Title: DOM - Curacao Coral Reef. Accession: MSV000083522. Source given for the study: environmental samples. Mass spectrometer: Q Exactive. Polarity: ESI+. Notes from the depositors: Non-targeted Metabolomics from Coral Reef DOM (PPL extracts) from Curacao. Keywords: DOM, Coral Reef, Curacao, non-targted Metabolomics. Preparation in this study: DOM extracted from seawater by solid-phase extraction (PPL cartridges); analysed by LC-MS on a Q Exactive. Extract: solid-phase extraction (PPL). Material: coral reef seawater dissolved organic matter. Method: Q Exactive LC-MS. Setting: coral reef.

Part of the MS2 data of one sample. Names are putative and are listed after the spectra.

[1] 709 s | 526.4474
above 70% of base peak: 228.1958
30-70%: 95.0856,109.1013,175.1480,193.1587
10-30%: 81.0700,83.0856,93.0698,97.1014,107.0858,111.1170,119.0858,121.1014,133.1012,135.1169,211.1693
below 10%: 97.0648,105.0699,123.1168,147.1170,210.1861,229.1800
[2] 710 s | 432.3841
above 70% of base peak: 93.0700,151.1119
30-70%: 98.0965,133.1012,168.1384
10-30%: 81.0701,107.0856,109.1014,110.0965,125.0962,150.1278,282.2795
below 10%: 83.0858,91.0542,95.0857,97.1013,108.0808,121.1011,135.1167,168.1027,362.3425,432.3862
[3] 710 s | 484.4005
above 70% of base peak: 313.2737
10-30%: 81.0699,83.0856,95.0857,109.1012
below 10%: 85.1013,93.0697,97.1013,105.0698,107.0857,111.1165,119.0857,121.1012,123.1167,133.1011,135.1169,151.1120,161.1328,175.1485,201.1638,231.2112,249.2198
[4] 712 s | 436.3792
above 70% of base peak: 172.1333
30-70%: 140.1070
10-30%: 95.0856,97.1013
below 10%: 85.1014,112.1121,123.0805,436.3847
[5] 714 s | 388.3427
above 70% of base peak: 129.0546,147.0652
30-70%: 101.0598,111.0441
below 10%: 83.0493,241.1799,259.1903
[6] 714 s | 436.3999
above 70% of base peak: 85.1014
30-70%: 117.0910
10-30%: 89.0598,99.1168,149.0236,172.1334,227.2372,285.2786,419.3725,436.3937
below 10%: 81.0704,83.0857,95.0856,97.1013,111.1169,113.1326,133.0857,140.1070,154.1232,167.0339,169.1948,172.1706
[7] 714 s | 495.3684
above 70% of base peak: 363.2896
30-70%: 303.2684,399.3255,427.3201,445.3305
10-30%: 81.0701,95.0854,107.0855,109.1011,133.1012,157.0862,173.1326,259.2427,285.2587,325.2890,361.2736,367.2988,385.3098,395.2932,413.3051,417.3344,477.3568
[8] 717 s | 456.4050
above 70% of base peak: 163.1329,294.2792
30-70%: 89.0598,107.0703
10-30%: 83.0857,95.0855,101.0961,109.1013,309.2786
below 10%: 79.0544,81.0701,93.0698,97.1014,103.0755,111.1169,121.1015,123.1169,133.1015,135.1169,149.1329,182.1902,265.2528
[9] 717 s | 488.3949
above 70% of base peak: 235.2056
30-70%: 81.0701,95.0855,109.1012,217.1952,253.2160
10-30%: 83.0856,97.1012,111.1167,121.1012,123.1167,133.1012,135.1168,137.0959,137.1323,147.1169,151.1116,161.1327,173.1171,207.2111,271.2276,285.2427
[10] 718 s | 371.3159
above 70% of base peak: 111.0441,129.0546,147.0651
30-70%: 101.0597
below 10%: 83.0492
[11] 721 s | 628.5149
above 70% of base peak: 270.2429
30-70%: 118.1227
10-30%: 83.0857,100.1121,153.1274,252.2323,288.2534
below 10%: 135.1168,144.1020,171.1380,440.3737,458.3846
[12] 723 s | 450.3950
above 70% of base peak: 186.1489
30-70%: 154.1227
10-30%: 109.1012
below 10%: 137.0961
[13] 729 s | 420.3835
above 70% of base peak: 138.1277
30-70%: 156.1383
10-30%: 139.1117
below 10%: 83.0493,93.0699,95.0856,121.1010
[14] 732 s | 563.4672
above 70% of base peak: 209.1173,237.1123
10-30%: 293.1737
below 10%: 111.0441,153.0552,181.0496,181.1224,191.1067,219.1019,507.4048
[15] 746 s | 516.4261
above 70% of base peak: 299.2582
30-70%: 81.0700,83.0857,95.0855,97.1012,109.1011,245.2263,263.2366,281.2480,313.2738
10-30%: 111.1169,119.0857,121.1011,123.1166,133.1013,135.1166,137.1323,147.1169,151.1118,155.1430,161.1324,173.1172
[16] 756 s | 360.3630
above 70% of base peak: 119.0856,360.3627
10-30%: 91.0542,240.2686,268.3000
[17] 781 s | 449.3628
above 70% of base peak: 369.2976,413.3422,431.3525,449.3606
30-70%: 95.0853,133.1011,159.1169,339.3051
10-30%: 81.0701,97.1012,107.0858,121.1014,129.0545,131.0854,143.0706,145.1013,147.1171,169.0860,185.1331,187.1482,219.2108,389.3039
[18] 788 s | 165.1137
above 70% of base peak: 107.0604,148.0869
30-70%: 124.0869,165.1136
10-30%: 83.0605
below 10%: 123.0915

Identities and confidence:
1 (526.4474): Tentative composition C31H60NO5+. This ion alone may not settle the call.
2 (432.3841): Assigned ions: 151.1119 C10H15O+, 133.1012 C10H13+, 93.0700 C7H9+. The ion is C28H50NO2+. Confidence 0.95.
3 (484.4005): Fragments: 313.2737 C19H37O3+, 109.1012 C8H13+, 95.0857 C7H11+. Tentative composition C28H54NO5+. Confidence 0.63.
4 (436.3792): Fragment formulas: 172.1333 C9H18NO2+, 140.1070 C8H14NO+, 112.1121 C7H14N+, 97.1013 C7H13+, 95.0856 C7H11+, 85.1014 C6H13+. C27H50NO3+; most likely C27H49NO3 as [M+H]+. No structure assigned. Confidence 0.97.
5 (388.3427): Peaks explained: 147.0652 C6H11O4+, 129.0546 C6H9O3+, 111.0441 C6H7O2+, 101.0598 C5H9O2+. The ion is C22H46NO4+. Likely class: Fatty Acyls. Confidence 1.00.
6 (436.3999): The ion is C24H54NO5+. Likely class: Organooxygen compounds.
7 (495.3684): C29H51O6+; most likely C29H50O6 as [M+H]+. No structure assigned.
8 (456.4050): Peaks explained: 294.2792 C19H36NO+, 163.1329 C8H19O3+. Tentative composition C27H54NO4+. Confidence 0.81.
9 (488.3949): C27H54NO6+; most likely C27H50O6 as [M+NH4]+. No structure assigned.
10 (371.3159): Main product ions: 147.0651 C6H11O4+, 129.0546 C6H9O3+, 111.0441 C6H7O2+. Neutral formula C22H42O4 ([M+H]+); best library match Di(2-ethylhexyl) adipate, SMILES CCC(CCCC)COC(=O)CCCCC(=O)OCC(CC)CCCC.
11 (628.5149): C36H70NO7+; most likely C36H69NO7 as [M+H]+. No structure assigned.
Ranked candidates for C36H69NO7 [M+H]+: CCCCCCCC(O)CC(=O)OC(CCCCCCC)CC(=O)OC(CCCCCCC)CC(=O)NC(CO)CC(C)C (in silico), p=16%; none of these, p=84%
12 (450.3950): Fragment formulas: 186.1489 C10H20NO2+, 154.1227 C9H16NO+, 109.1012 C8H13+. The ion is C28H52NO3+. Likely class: Fatty Acyls. Confidence 1.00.
13 (420.3835): The ion is C27H50NO2+.
14 (563.4672): Assigned ions: 237.1123 C13H17O4+, 209.1173 C12H17O3+. C35H63O5+; most likely C35H62O5 as [M+H]+. No structure assigned. Confidence 0.97.
15 (516.4261): Peaks explained: 299.2582 C18H35O3+, 95.0855 C7H11+. C29H58NO6+; most likely C29H54O6 as [M+NH4]+. No structure assigned. Confidence 0.97.
16 (360.3630): The ion is C25H46N+. Likely class: Benzene and substituted derivatives.
17 (449.3628): Fragments: 431.3525 C28H47O3+, 413.3422 C28H45O2+, 159.1169 C12H15+, 95.0853 C7H11+. The ion is C28H49O4+. Confidence 1.00.
Ranked candidates for C28H48O4 [M+H]+: Typhasterol, CC(C)C(C)C(O)C(O)C(C)C1CCC2C3CC(=O)C4CC(O)CCC4(C)C3CCC12C, p=12%; none of these, p=88%
18 (165.1137): The ion is C8H13N4+.
